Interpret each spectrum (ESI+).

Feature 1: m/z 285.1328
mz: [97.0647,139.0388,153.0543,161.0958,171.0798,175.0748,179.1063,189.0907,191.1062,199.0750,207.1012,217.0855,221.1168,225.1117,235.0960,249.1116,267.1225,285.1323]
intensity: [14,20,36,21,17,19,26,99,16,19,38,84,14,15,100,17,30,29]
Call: Likely formula C14H20O6 ([M+H]+, ion C14H21O6+). It comes off at 186 s.

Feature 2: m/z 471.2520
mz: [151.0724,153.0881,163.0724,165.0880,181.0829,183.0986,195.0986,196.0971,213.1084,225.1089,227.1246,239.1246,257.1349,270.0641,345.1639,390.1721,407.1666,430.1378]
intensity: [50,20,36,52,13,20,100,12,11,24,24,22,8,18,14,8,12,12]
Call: Not annotated. It comes off at 188 s.

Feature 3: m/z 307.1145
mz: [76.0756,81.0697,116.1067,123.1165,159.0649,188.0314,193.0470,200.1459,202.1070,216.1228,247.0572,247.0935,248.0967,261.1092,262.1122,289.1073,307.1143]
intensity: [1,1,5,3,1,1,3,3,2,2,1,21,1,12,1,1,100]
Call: Likely formula C14H20O6 ([M+Na]+, ion C14H20NaO6+). It comes off at 185 s.

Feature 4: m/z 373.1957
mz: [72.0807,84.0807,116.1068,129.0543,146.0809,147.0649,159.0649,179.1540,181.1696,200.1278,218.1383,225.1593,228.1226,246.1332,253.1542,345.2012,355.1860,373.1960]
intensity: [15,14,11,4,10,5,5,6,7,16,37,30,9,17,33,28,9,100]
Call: Likely formula C17H28N2O7 ([M+H]+, ion C17H29N2O7+). It comes off at 186 s.

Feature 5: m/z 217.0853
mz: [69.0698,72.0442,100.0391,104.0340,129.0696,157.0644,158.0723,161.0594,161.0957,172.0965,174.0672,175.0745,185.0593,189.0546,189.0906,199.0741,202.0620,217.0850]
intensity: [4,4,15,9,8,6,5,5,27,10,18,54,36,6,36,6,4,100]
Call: Ion formula C13H13O3+; adduct and structure open. It comes off at 188 s.

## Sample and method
Source: Alternaria
MS platform: Q Exactive
Study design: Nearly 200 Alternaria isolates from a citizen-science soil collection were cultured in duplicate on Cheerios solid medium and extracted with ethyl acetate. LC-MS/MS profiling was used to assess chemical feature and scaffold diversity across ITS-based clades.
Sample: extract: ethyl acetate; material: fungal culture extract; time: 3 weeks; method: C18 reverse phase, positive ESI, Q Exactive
Title: Chemical and Genetic Fungal Diversity
